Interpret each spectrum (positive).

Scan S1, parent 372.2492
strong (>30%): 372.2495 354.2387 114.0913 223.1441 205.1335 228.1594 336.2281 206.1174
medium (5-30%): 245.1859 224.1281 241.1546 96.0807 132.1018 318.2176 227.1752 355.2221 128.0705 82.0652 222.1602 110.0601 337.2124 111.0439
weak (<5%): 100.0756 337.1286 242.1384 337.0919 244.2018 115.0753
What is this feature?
Likely formula C18H33N3O5 ([M+H]+, ion C18H34N3O5+). Estimated probability 0.95. Eluted at 190 s.
Fragment ions: 82.0652: C5H8N+ | 96.0807: C6H10N+ | 110.0601: C6H8NO+ | 111.0439: C6H7O2+ | 114.0913: C6H12NO+ | 128.0705: C6H10NO2+ | 132.1018: C6H14NO2+ | 222.1602: C12H20N3O+ | 223.1441: C12H19N2O2+ | 224.1281: C12H18NO3+ | 227.1752: C12H23N2O2+ | 228.1594: C12H22NO3+ | 241.1546: C12H21N2O3+ | 245.1859: C12H25N2O3+ | 318.2176: C18H28N3O2+ (3 H2O lost) | 336.2281: C18H30N3O3+ (2 H2O lost) | 337.2124: C18H29N2O4+ (H2O + NH3 lost) | 354.2387: C18H32N3O4+ (H2O lost) | 355.2221: C18H31N2O5+ (NH3 lost) | 372.2495: C18H34N3O5+ (precursor)

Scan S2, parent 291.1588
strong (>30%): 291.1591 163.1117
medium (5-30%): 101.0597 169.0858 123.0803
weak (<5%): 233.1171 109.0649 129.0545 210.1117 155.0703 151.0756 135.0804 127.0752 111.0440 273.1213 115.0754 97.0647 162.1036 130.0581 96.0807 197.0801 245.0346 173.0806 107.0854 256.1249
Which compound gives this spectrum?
C17H23O4+ fits the precursor and fragments; [M+H]+ of C17H22O4. Structure not assigned. Eluted at 192 s.
Fragment ions: 97.0647: C6H9O+ | 101.0597: C5H9O2+ | 109.0649: C7H9O+ | 111.0440: C6H7O2+ | 115.0754: C6H11O2+ | 127.0752: C7H11O2+ | 129.0545: C6H9O3+ | 135.0804: C9H11O+ | 151.0756: C9H11O2+ | 155.0703: C8H11O3+ | 163.1117: C11H15O+ | 169.0858: C9H13O3+ | 233.1171: C14H17O3+ (C3H6O lost) | 291.1591: C17H23O4+ (precursor)

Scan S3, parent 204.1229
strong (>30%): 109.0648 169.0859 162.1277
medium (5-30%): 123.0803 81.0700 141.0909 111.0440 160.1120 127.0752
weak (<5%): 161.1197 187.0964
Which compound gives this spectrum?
Likely formula C9H14O4 ([M+NH4]+, ion C9H18NO4+). Likely class: Lactones. Estimated probability 0.95. Eluted at 193 s.
Structure candidates for C9H14O4 [M+NH4]+, most likely first: 6% 3-(2,2-dimethyl-5-oxooxolan-3-yl)propanoic acid, CC1(C)OC(=O)CC1CCC(=O)O | 4% 3-hydroxy-5,5-dimethyl-3-(2-oxopropyl)oxolan-2-one, CC(=O)CC1(O)CC(C)(C)OC1=O | 90% not listed
Fragment ions: 81.0700: C6H9+ | 109.0648: C7H9O+ (C2H9NO3 lost) | 111.0440: C6H7O2+ (C3H11NO2 lost) | 127.0752: C7H11O2+ (C2H7NO2 lost) | 141.0909: C8H13O2+ (CH5NO2 lost) | 169.0859: C9H13O3+ (H2O + NH3 lost)

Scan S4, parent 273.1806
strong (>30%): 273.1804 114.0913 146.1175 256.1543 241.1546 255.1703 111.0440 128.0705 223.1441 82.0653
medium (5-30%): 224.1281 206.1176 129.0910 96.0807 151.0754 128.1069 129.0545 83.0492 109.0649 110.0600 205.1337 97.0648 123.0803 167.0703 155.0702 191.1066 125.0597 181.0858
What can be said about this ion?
Likely formula C13H24N2O4 ([M+H]+, ion C13H25N2O4+). Estimated probability 0.96. Eluted at 193 s.
Fragment ions: 82.0653: C5H8N+ | 83.0492: C5H7O+ | 96.0807: C6H10N+ | 97.0648: C6H9O+ | 109.0649: C7H9O+ | 110.0600: C6H8NO+ | 111.0440: C6H7O2+ | 114.0913: C6H12NO+ | 125.0597: C7H9O2+ | 128.0705: C6H10NO2+ | 128.1069: C7H14NO+ | 129.0545: C6H9O3+ | 129.0910: C7H13O2+ | 146.1175: C7H16NO2+ | 155.0702: C8H11O3+ | 181.0858: C10H13O3+ (C3H12N2O lost) | 191.1066: C12H15O2+ (CH10N2O2 lost) | 205.1337: C12H17N2O+ (CH8O3 lost) | 206.1176: C12H16NO2+ (CH9NO2 lost) | 223.1441: C12H19N2O2+ (CH6O2 lost) | 224.1281: C12H18NO3+ (CH7NO lost) | 241.1546: C12H21N2O3+ (CH4O lost) | 255.1703: C13H23N2O3+ (H2O lost) | 256.1543: C13H22NO4+ (NH3 lost) | 273.1804: C13H25N2O4+ (precursor)

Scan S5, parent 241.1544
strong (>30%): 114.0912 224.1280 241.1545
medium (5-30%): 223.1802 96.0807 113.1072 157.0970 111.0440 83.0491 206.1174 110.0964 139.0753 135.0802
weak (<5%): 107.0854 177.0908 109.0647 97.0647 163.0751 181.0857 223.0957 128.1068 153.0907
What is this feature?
Ion formula C12H21N2O3+; adduct and structure open. Estimated probability 1.00. May be an in-source fragment of S4. Eluted at 195 s.
Fragment ions: 83.0491: C5H7O+ | 96.0807: C6H10N+ | 110.0964: C7H12N+ | 111.0440: C6H7O2+ | 113.1072: C6H13N2+ | 114.0912: C6H12NO+ | 135.0802: C9H11O+ | 139.0753: C8H11O2+ | 157.0970: C7H13N2O2+ (C5H8O lost) | 206.1174: C12H16NO2+ (H2O + NH3 lost) | 224.1280: C12H18NO3+ (NH3 lost) | 241.1545: C12H21N2O3+ (precursor)

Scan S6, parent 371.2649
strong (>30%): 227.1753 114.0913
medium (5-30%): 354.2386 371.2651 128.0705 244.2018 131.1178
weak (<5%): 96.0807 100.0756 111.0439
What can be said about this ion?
Likely formula C18H34N4O4 ([M+H]+, ion C18H35N4O4+). Likely class: Fatty Acyls. Estimated probability 0.97. Eluted at 197 s.
Structure candidates for C18H34N4O4 [M+H]+, most likely first: 22% NC(=O)CCCCCNC(=O)CCCCCNC(=O)CCCCC(N)=O (in silico) | 78% not listed
Fragment ions: 96.0807: C6H10N+ | 114.0913: C6H12NO+ | 128.0705: C6H10NO2+ | 131.1178: C6H15N2O+ | 227.1753: C12H23N2O2+ | 244.2018: C12H26N3O2+ | 354.2386: C18H32N3O4+ (NH3 lost) | 371.2651: C18H35N4O4+ (precursor)

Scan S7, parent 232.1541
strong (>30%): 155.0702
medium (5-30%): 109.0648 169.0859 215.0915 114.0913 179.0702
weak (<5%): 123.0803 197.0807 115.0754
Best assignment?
Likely formula C11H18O4 ([M+NH4]+, ion C11H22NO4+). Estimated probability 0.94. Eluted at 197 s.
Fragment ions: 109.0648: C7H9O+ | 155.0702: C8H11O3+ (C3H11NO lost) | 169.0859: C9H13O3+ (C2H9NO lost)

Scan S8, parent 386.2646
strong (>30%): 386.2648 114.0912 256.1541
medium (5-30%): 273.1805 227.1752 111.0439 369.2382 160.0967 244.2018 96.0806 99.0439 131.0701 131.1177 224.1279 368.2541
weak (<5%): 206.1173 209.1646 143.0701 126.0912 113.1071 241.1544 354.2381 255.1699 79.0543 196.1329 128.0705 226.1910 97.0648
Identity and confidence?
Likely formula C19H35N3O5 ([M+H]+, ion C19H36N3O5+). Likely class: Carboxylic acids and derivatives. Estimated probability 0.95. Eluted at 200 s.
Fragment ions: 79.0543: C6H7+ | 96.0806: C6H10N+ | 99.0439: C5H7O2+ | 111.0439: C6H7O2+ | 113.1071: C6H13N2+ | 114.0912: C6H12NO+ | 126.0912: C7H12NO+ | 131.0701: C6H11O3+ | 131.1177: C6H15N2O+ | 143.0701: C7H11O3+ | 160.0967: C7H14NO3+ | 206.1173: C12H16NO2+ | 209.1646: C12H21N2O+ | 224.1279: C12H18NO3+ | 227.1752: C12H23N2O2+ | 241.1544: C12H21N2O3+ | 244.2018: C12H26N3O2+ | 255.1699: C13H23N2O3+ | 256.1541: C13H22NO4+ | 273.1805: C13H25N2O4+ | 354.2381: C18H32N3O4+ (CH4O lost) | 368.2541: C19H34N3O4+ (H2O lost) | 369.2382: C19H33N2O5+ (NH3 lost) | 386.2648: C19H36N3O5+ (precursor)

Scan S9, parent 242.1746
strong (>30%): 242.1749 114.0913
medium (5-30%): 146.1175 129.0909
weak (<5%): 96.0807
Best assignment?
Ion formula C13H24NO3+; adduct and structure open. Estimated probability 0.99. Eluted at 201 s.
Structure candidates for C13H23NO3 [M+H]+, most likely first: 13% methyl 6-(cyclopentanecarbonylamino)hexanoate, COC(=O)CCCCCNC(=O)C1CCCC1 | 87% not listed
Fragment ions: 114.0913: C6H12NO+ | 129.0909: C7H13O2+ | 146.1175: C7H16NO2+ (C6H8O lost) | 242.1749: C13H24NO3+ (precursor)

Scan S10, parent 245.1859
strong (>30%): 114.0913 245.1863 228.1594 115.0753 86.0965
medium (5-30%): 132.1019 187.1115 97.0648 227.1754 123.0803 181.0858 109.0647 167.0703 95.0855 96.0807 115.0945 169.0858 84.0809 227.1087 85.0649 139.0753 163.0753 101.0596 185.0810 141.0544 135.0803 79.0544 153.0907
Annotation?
Ion formula C12H25N2O3+; adduct and structure open. Estimated probability 0.99. Eluted at 204 s.
Fragment ions: 79.0544: C6H7+ | 84.0809: C5H10N+ | 85.0649: C5H9O+ | 86.0965: C5H12N+ | 95.0855: C7H11+ | 96.0807: C6H10N+ | 97.0648: C6H9O+ | 101.0596: C5H9O2+ | 109.0647: C7H9O+ | 114.0913: C6H12NO+ | 115.0753: C6H11O2+ | 132.1019: C6H14NO2+ | 135.0803: C9H11O+ | 153.0907: C9H13O2+ (C3H12N2O lost) | 227.1754: C12H23N2O2+ (H2O lost) | 228.1594: C12H22NO3+ (NH3 lost) | 245.1863: C12H25N2O3+ (precursor)

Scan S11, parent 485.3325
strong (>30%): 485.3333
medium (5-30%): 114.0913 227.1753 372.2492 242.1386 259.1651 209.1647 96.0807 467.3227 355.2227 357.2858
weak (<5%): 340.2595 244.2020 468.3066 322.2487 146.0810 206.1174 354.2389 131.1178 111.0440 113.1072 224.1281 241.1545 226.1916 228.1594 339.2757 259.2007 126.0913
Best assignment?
Likely formula C24H44N4O6 ([M+H]+, ion C24H45N4O6+). Estimated probability 0.84. Eluted at 207 s.
Fragment ions: 96.0807: C6H10N+ | 111.0440: C6H7O2+ | 113.1072: C6H13N2+ | 114.0913: C6H12NO+ | 126.0913: C7H12NO+ | 131.1178: C6H15N2O+ | 146.0810: C6H12NO3+ | 206.1174: C12H16NO2+ | 209.1647: C12H21N2O+ | 224.1281: C12H18NO3+ | 226.1916: C12H24N3O+ | 227.1753: C12H23N2O2+ | 228.1594: C12H22NO3+ | 241.1545: C12H21N2O3+ | 242.1386: C12H20NO4+ | 244.2020: C12H26N3O2+ | 259.1651: C12H23N2O4+ | 259.2007: C13H27N2O3+ | 322.2487: C18H32N3O2+ | 339.2757: C18H35N4O2+ | 340.2595: C18H34N3O3+ | 354.2389: C18H32N3O4+ | 355.2227: C18H31N2O5+ | 357.2858: C18H37N4O3+ | 372.2492: C18H34N3O5+ | 467.3227: C24H43N4O5+ (H2O lost) | 468.3066: C24H42N3O6+ (NH3 lost) | 485.3333: C24H45N4O6+ (precursor)

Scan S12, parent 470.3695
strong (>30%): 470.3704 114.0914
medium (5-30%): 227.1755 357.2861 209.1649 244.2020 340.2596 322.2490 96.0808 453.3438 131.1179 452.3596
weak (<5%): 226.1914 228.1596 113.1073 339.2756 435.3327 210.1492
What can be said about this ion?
Ion formula C24H48N5O4+; adduct and structure open. Likely class: Carboxylic acids and derivatives. Estimated probability 0.99. Eluted at 209 s.
Fragment ions: 96.0808: C6H10N+ | 113.1073: C6H13N2+ | 114.0914: C6H12NO+ | 131.1179: C6H15N2O+ | 209.1649: C12H21N2O+ | 226.1914: C12H24N3O+ | 227.1755: C12H23N2O2+ | 228.1596: C12H22NO3+ | 244.2020: C12H26N3O2+ | 322.2490: C18H32N3O2+ | 339.2756: C18H35N4O2+ | 340.2596: C18H34N3O3+ | 357.2861: C18H37N4O3+ | 435.3327: C24H43N4O3+ (H2O + NH3 lost) | 452.3596: C24H46N5O3+ (H2O lost) | 453.3438: C24H45N4O4+ (NH3 lost) | 470.3704: C24H48N5O4+ (precursor)

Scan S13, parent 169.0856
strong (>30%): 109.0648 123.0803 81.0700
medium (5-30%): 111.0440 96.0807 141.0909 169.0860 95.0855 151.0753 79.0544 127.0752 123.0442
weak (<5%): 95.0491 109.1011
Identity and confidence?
Ion formula C9H13O3+; adduct and structure open. Estimated probability 1.00. Eluted at 210 s.
Fragment ions: 79.0544: C6H7+ (C3H6O3 lost) | 81.0700: C6H9+ (C3H4O3 lost) | 95.0855: C7H11+ (C2H2O3 lost) | 109.0648: C7H9O+ (C2H4O2 lost) | 111.0440: C6H7O2+ (C3H6O lost) | 123.0442: C7H7O2+ (C2H6O lost) | 127.0752: C7H11O2+ (C2H2O lost) | 141.0909: C8H13O2+ (CO lost) | 151.0753: C9H11O2+ (H2O lost) | 169.0860: C9H13O3+ (precursor)

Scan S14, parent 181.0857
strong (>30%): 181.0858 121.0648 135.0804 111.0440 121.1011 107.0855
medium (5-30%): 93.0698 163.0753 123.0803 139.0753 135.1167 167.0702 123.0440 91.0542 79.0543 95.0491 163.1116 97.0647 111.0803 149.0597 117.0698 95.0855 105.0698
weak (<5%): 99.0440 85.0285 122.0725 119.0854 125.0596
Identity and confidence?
Ion formula C10H13O3+; adduct and structure open. Estimated probability 1.00. Eluted at 211 s.
Fragment ions: 79.0543: C6H7+ | 85.0285: C4H5O2+ (C6H8O lost) | 91.0542: C7H7+ (C3H6O3 lost) | 93.0698: C7H9+ (C3H4O3 lost) | 95.0491: C6H7O+ (C4H6O2 lost) | 95.0855: C7H11+ (C3H2O3 lost) | 97.0647: C6H9O+ (C4H4O2 lost) | 99.0440: C5H7O2+ (C5H6O lost) | 105.0698: C8H9+ (C2H4O3 lost) | 107.0855: C8H11+ (C2H2O3 lost) | 111.0440: C6H7O2+ (C4H6O lost) | 111.0803: C7H11O+ (C3H2O2 lost) | 117.0698: C9H9+ (CH2O2 + H2O lost) | 119.0854: C9H11+ (CH2O3 lost) | 121.0648: C8H9O+ (C2H4O2 lost) | 123.0440: C7H7O2+ (C3H6O lost) | 125.0596: C7H9O2+ (C3H4O lost) | 135.0804: C9H11O+ (CH2O2 lost) | 139.0753: C8H11O2+ (C2H2O lost) | 149.0597: C9H9O2+ (CH4O lost) | 163.0753: C10H11O2+ (H2O lost) | 167.0702: C9H11O3+ (CH2 lost) | 181.0858: C10H13O3+ (precursor)

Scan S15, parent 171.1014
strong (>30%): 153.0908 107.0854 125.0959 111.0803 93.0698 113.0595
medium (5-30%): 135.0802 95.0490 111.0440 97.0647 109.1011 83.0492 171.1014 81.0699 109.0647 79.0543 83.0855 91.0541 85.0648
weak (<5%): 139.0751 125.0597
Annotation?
Ion formula C9H15O3+; adduct and structure open. Estimated probability 1.00. Eluted at 213 s.
Fragment ions: 79.0543: C6H7+ (C3H8O3 lost) | 81.0699: C6H9+ (C3H6O3 lost) | 83.0492: C5H7O+ (C4H8O2 lost) | 83.0855: C6H11+ (C3H4O3 lost) | 85.0648: C5H9O+ (C4H6O2 lost) | 91.0541: C7H7+ (C2H8O3 lost) | 93.0698: C7H9+ (C2H6O3 lost) | 95.0490: C6H7O+ (C3H8O2 lost) | 97.0647: C6H9O+ (C3H6O2 lost) | 107.0854: C8H11+ (CH2O2 + H2O lost) | 109.0647: C7H9O+ (C2H6O2 lost) | 109.1011: C8H13+ (CH2O3 lost) | 111.0440: C6H7O2+ (C3H8O lost) | 111.0803: C7H11O+ (C2H4O2 lost) | 113.0595: C6H9O2+ (C3H6O lost) | 125.0959: C8H13O+ (CH2O2 lost) | 135.0802: C9H11O+ (2 H2O lost) | 139.0751: C8H11O2+ (CH4O lost) | 153.0908: C9H13O2+ (H2O lost) | 171.1014: C9H15O3+ (precursor)

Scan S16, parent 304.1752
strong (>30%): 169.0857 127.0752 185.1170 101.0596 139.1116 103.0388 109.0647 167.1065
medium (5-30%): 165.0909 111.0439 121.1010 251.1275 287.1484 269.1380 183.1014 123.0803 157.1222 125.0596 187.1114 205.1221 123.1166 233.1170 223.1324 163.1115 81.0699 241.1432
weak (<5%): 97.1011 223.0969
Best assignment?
Likely formula C14H22O6 ([M+NH4]+, ion C14H26NO6+). Estimated probability 0.99. Eluted at 216 s.
Fragment ions: 81.0699: C6H9+ | 97.1011: C7H13+ | 101.0596: C5H9O2+ | 103.0388: C4H7O3+ | 109.0647: C7H9O+ | 111.0439: C6H7O2+ | 123.1166: C9H15+ | 125.0596: C7H9O2+ | 127.0752: C7H11O2+ | 139.1116: C9H15O+ | 157.1222: C9H17O2+ | 163.1115: C11H15O+ | 165.0909: C10H13O2+ | 167.1065: C10H15O2+ | 169.0857: C9H13O3+ | 183.1014: C10H15O3+ | 185.1170: C10H17O3+ | 187.1114: C13H15O+ | 205.1221: C13H17O2+ (CH9NO4 lost) | 223.0969: C12H15O4+ (C2H11NO2 lost) | 223.1324: C13H19O3+ (CH7NO3 lost) | 233.1170: C14H17O3+ (H9NO3 lost) | 241.1432: C13H21O4+ (CH5NO2 lost) | 251.1275: C14H19O4+ (2 H2O + NH3 lost) | 269.1380: C14H21O5+ (H2O + NH3 lost) | 287.1484: C14H23O6+ (NH3 lost)

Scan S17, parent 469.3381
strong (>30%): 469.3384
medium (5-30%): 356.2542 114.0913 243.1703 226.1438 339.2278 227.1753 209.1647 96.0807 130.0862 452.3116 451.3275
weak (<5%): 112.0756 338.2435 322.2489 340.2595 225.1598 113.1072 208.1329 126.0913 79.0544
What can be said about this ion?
Ion formula C24H45N4O5+; adduct and structure open. Estimated probability 0.99. Eluted at 217 s.
Fragment ions: 96.0807: C6H10N+ | 112.0756: C6H10NO+ | 113.1072: C6H13N2+ | 114.0913: C6H12NO+ | 130.0862: C6H12NO2+ | 208.1329: C12H18NO2+ | 209.1647: C12H21N2O+ | 225.1598: C12H21N2O2+ | 226.1438: C12H20NO3+ | 227.1753: C12H23N2O2+ | 243.1703: C12H23N2O3+ | 322.2489: C18H32N3O2+ | 338.2435: C18H32N3O3+ | 339.2278: C18H31N2O4+ | 340.2595: C18H34N3O3+ | 356.2542: C18H34N3O4+ | 451.3275: C24H43N4O4+ (H2O lost) | 452.3116: C24H42N3O5+ (NH3 lost) | 469.3384: C24H45N4O5+ (precursor)

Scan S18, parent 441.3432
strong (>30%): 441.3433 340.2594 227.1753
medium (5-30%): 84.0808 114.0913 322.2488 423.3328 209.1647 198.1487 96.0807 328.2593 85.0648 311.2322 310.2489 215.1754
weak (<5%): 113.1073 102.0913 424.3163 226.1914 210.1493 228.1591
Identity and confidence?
Likely formula C23H44N4O4 ([M+H]+, ion C23H45N4O4+). Estimated probability 0.97. Eluted at 219 s.
Fragment ions: 84.0808: C5H10N+ | 85.0648: C5H9O+ | 96.0807: C6H10N+ | 102.0913: C5H12NO+ | 113.1073: C6H13N2+ | 114.0913: C6H12NO+ | 198.1487: C11H20NO2+ | 209.1647: C12H21N2O+ | 215.1754: C11H23N2O2+ | 226.1914: C12H24N3O+ | 227.1753: C12H23N2O2+ | 310.2489: C17H32N3O2+ | 311.2322: C17H31N2O3+ | 322.2488: C18H32N3O2+ | 328.2593: C17H34N3O3+ | 340.2594: C18H34N3O3+ | 423.3328: C23H43N4O3+ (H2O lost) | 424.3163: C23H42N3O4+ (NH3 lost) | 441.3433: C23H45N4O4+ (precursor)

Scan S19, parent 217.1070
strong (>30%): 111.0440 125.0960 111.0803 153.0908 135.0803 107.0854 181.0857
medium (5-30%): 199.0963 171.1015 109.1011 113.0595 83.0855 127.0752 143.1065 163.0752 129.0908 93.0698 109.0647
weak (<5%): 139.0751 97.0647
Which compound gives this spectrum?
Ion formula C10H17O5+; adduct and structure open. Estimated probability 1.00. Eluted at 220 s.
Fragment ions: 83.0855: C6H11+ | 93.0698: C7H9+ | 107.0854: C8H11+ | 109.0647: C7H9O+ | 109.1011: C8H13+ | 111.0440: C6H7O2+ | 111.0803: C7H11O+ | 113.0595: C6H9O2+ | 125.0960: C8H13O+ (C2H4O4 lost) | 127.0752: C7H11O2+ (C3H6O3 lost) | 129.0908: C7H13O2+ (C3H4O3 lost) | 135.0803: C9H11O+ (CH6O4 lost) | 143.1065: C8H15O2+ (C2H2O3 lost) | 153.0908: C9H13O2+ (CH2O2 + H2O lost) | 163.0752: C10H11O2+ (3 H2O lost) | 171.1015: C9H15O3+ (CH2O2 lost) | 181.0857: C10H13O3+ (2 H2O lost) | 199.0963: C10H15O4+ (H2O lost)

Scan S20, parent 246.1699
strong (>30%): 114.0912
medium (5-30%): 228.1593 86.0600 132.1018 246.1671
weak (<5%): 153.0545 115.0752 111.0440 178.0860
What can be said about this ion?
Ion formula C12H24NO4+; adduct and structure open. Estimated probability 1.00. Eluted at 223 s.
Fragment ions: 86.0600: C4H8NO+ | 111.0440: C6H7O2+ | 114.0912: C6H12NO+ | 115.0752: C6H11O2+ | 132.1018: C6H14NO2+ | 228.1593: C12H22NO3+ (H2O lost) | 246.1671: C12H24NO4+ (precursor)

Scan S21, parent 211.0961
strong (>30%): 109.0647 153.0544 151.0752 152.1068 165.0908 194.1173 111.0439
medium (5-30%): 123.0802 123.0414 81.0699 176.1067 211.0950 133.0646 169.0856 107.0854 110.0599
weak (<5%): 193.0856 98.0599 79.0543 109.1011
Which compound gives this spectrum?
Likely formula C11H14O4 ([M+H]+, ion C11H15O4+). Estimated probability 0.95. Eluted at 224 s.
Fragment ions: 79.0543: C6H7+ | 81.0699: C6H9+ | 107.0854: C8H11+ | 109.0647: C7H9O+ | 111.0439: C6H7O2+ | 133.0646: C9H9O+ (C2H6O3 lost) | 151.0752: C9H11O2+ (C2H4O2 lost) | 153.0544: C8H9O3+ (C3H6O lost) | 165.0908: C10H13O2+ (CH2O2 lost) | 169.0856: C9H13O3+ (C2H2O lost) | 193.0856: C11H13O3+ (H2O lost) | 211.0950: C11H15O4+ (precursor)

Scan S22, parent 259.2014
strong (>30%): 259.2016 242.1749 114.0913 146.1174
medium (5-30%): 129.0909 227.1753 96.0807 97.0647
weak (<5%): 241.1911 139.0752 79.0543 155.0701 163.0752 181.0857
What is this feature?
Likely formula C13H26N2O3 ([M+H]+, ion C13H27N2O3+). Likely class: Fatty Acyls. Estimated probability 0.97. Eluted at 225 s.
Structure candidates for C13H26N2O3 [M+H]+, most likely first: 14% methyl 6-(6-aminohexanoylamino)hexanoate, COC(=O)CCCCCNC(=O)CCCCCN (in silico) | 86% not listed
Fragment ions: 79.0543: C6H7+ | 96.0807: C6H10N+ | 97.0647: C6H9O+ | 114.0913: C6H12NO+ | 129.0909: C7H13O2+ | 139.0752: C8H11O2+ | 146.1174: C7H16NO2+ | 227.1753: C12H23N2O2+ (CH4O lost) | 241.1911: C13H25N2O2+ (H2O lost) | 242.1749: C13H24NO3+ (NH3 lost) | 259.2016: C13H27N2O3+ (precursor)

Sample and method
Source given for the study: environmental samples
Acquired on: Q Exactive
Extract: solid phase extraction (PPL), methanol
Material: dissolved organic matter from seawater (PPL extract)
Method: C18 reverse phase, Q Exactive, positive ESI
Study: Lab ETNP 2017 and 2018
Repository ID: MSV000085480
